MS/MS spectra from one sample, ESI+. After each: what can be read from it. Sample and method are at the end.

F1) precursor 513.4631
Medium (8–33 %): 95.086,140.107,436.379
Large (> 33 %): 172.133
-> Ion formula probably C30H61N2O4+. Another ion of the same compound would help confirm this. It comes off at 11.9 min.
Peaks: 95.086 = C7H11+; 140.107 = C8H14NO+; 172.133 = C9H18NO2+; 436.379 = C27H50NO3+ (loss of C3H11NO)

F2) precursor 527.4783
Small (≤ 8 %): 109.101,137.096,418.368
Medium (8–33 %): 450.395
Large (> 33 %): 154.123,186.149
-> Ion formula probably C31H63N2O4+. It comes off at 12.1 min.
Peaks: 109.101 = C8H13+; 137.096 = C9H13O+; 154.123 = C9H16NO+; 186.149 = C10H20NO2+; 450.395 = C28H52NO3+ (loss of C3H11NO)

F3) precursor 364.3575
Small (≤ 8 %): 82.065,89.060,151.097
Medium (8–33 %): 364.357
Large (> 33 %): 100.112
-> Ion C24H46NO+, likely [M+H]+ of C24H45NO; structure open. It comes off at 12.5 min.
Peaks: 82.065 = C5H8N+; 100.112 = C6H14N+; 364.357 = C24H46NO+ (precursor)

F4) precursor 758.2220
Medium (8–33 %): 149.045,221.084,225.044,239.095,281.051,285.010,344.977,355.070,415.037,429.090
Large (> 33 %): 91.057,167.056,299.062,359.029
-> Not annotated. It comes off at 12.4 min.

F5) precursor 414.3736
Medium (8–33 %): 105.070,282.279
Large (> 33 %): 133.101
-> Ion C28H48NO+, likely [M+H]+ of C28H47NO; structure open. It comes off at 12.3 min.
Peaks: 105.070 = C8H9+; 133.101 = C10H13+; 282.279 = C18H36NO+ (loss of C10H12)

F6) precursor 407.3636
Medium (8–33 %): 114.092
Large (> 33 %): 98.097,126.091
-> Composition C25H47N2O2+; not identified further. It comes off at 11.7 min.
Peaks: 98.097 = C6H12N+; 114.092 = C6H12NO+; 126.091 = C7H12NO+

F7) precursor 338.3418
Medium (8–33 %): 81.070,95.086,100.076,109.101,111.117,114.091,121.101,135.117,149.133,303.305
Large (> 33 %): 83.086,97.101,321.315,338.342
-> [M+H]+ of FA 22:1 amide, C22H43NO; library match, given at the level the spectrum supports. Double-bond position and branching are not determined. It comes off at 12.5 min.
Peaks: 81.070 = C6H9+; 83.086 = C6H11+; 95.086 = C7H11+; 97.101 = C7H13+; 100.076 = C5H10NO+; 109.101 = C8H13+; 111.117 = C8H15+; 114.091 = C6H12NO+; 121.101 = C9H13+; 135.117 = C10H15+; 149.133 = C11H17+ (loss of C11H27NO); 303.305 = C22H39+ (loss of H2O + NH3); 321.315 = C22H41O+ (loss of NH3); 338.342 = C22H44NO+ (precursor)

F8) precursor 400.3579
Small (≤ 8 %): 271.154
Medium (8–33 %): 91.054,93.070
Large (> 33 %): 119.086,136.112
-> Composition C27H46NO+; not identified further. It comes off at 12.3 min.
Peaks: 91.054 = C7H7+; 93.070 = C7H9+; 119.086 = C9H11+; 136.112 = C9H14N+

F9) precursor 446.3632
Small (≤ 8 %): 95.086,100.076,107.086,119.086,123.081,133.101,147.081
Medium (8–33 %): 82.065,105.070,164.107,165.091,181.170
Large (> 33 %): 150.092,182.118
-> Ion formula probably C28H48NO3+. It comes off at 12.0 min.
Peaks: 82.065 = C5H8N+; 95.086 = C7H11+; 100.076 = C5H10NO+; 105.070 = C8H9+; 107.086 = C8H11+; 119.086 = C9H11+; 123.081 = C8H11O+; 133.101 = C10H13+; 147.081 = C10H11O+; 150.092 = C9H12NO+; 164.107 = C10H14NO+; 165.091 = C10H13O2+; 182.118 = C10H16NO2+

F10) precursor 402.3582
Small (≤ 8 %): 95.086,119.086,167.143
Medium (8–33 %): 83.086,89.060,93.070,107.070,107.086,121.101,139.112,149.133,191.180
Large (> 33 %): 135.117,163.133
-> Ion C23H48NO4+, likely [M+NH4]+ of C23H44O4; structure open. It comes off at 11.7 min.
Peaks: 83.086 = C6H11+; 93.070 = C7H9+; 95.086 = C7H11+; 107.070 = C4H11O3+; 107.086 = C8H11+; 119.086 = C9H11+; 121.101 = C9H13+; 135.117 = C10H15+; 139.112 = C9H15O+; 149.133 = C11H17+; 163.133 = C8H19O3+; 167.143 = C11H19O+; 191.180 = C14H23+

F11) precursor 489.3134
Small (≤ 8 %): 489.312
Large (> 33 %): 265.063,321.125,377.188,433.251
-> Ion C29H46O4P+, likely [M+H]+ of C29H45O4P; structure open. Likely class: Organic phosphoric acids and derivatives. It comes off at 12.1 min.
Peaks: 265.063 = C13H14O4P+; 321.125 = C17H22O4P+ (loss of C12H24); 377.188 = C21H30O4P+ (loss of C8H16); 433.251 = C25H38O4P+ (loss of C4H8); 489.312 = C29H46O4P+ (precursor)
Chance of each structure for C29H45O4P [M+H]+: bis(2,4-ditert-butylphenyl) methyl phosphate, COP(=O)(Oc1ccc(C(C)(C)C)cc1C(C)(C)C)Oc1ccc(C(C)(C)C)cc1C(C)(C)C 30%; Cc1cc(C(C)(C)C)c(OP(=O)(O)Oc2ccc(C(C)(C)C)cc2C(C)(C)C)c(C(C)(C)C)c1 (in silico) 8%; something else 62%

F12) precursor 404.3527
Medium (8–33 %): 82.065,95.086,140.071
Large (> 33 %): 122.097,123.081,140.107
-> Ion formula probably C26H46NO2+. It comes off at 12.1 min.
Peaks: 82.065 = C5H8N+; 95.086 = C7H11+; 122.097 = C8H12N+; 123.081 = C8H11O+; 140.071 = C7H10NO2+; 140.107 = C8H14NO+

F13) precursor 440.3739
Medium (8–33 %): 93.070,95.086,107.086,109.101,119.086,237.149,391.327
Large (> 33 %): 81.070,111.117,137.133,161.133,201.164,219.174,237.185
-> Composition C26H50NO4+; not identified further. It comes off at 11.6 min.
Peaks: 81.070 = C6H9+; 93.070 = C7H9+; 95.086 = C7H11+; 107.086 = C8H11+; 109.101 = C8H13+; 111.117 = C8H15+; 119.086 = C9H11+; 137.133 = C10H17+; 161.133 = C12H17+; 201.164 = C15H21+; 219.174 = C15H23O+; 237.149 = C14H21O3+; 237.185 = C15H25O2+

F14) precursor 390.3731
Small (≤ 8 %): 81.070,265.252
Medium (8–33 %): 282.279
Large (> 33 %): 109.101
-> Composition C26H48NO+; not identified further. It comes off at 12.5 min.
Peaks: 81.070 = C6H9+; 109.101 = C8H13+; 265.252 = C18H33O+ (loss of C8H15N); 282.279 = C18H36NO+ (loss of C8H12)
Chance of each structure for C26H47NO [M+H]+: CCCCCCCCC=CCCCCCCCC(=O)NC12CCC(CC1)CC2 (in silico) 11%; CCCCCCCCC=CCCCCCCCC(=O)NCCC1=CCCCC1 (in silico) 4%; something else 85%

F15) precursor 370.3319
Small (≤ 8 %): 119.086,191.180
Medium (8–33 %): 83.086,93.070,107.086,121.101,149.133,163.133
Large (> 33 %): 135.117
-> Ion formula probably C22H44NO3+. It comes off at 11.8 min.
Peaks: 83.086 = C6H11+; 93.070 = C7H9+; 107.086 = C8H11+; 119.086 = C9H11+; 121.101 = C9H13+; 135.117 = C10H15+; 149.133 = C11H17+; 163.133 = C8H19O3+; 191.180 = C14H23+ (loss of C8H21NO3)

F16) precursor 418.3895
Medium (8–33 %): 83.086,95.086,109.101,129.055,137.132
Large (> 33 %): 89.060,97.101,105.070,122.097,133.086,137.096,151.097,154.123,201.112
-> Composition C24H52NO4+; not identified further. Likely class: Organooxygen compounds. It comes off at 12.1 min.
Peaks: 83.086 = C6H11+; 95.086 = C7H11+; 97.101 = C7H13+; 105.070 = C8H9+; 109.101 = C8H13+; 129.055 = C6H9O3+; 137.096 = C9H13O+; 137.132 = C10H17+; 151.097 = C6H15O4+; 154.123 = C9H16NO+

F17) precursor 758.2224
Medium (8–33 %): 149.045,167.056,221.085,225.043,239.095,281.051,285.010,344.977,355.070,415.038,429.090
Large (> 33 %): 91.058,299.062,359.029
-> No annotation. It comes off at 12.3 min.

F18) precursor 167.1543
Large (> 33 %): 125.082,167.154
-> Unassigned. It comes off at 11.9 min.

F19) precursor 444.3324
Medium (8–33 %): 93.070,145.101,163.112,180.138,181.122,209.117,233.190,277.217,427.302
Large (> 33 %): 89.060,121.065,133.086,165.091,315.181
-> Composition C24H46NO6+; not identified further. It comes off at 11.9 min.
Peaks: 93.070 = C7H9+; 121.065 = C8H9O+; 145.101 = C11H13+; 163.112 = C11H15O+; 165.091 = C10H13O2+; 180.138 = C11H18NO+; 181.122 = C11H17O2+; 209.117 = C12H17O3+; 233.190 = C16H25O+; 315.181 = C16H27O6+ (loss of C8H19N)

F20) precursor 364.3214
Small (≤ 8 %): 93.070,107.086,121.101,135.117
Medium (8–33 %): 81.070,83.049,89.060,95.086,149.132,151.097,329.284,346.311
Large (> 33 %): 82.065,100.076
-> Composition C23H42NO2+; not identified further. It comes off at 11.7 min.
Peaks: 81.070 = C6H9+; 82.065 = C5H8N+; 83.049 = C5H7O+; 93.070 = C7H9+; 95.086 = C7H11+; 100.076 = C5H10NO+; 107.086 = C8H11+; 121.101 = C9H13+; 135.117 = C10H15+; 149.132 = C11H17+; 329.284 = C23H37O+ (loss of H2O + NH3); 346.311 = C23H40NO+ (loss of H2O)

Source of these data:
Source given for the study: environmental samples
Instrument: Q Exactive
Study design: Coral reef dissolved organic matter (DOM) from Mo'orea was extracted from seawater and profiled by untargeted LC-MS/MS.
Setting: coral reef, Mo'orea
Method: Q Exactive LC-MS/MS, PPL extract
Material: seawater DOM (PPL extract)
Data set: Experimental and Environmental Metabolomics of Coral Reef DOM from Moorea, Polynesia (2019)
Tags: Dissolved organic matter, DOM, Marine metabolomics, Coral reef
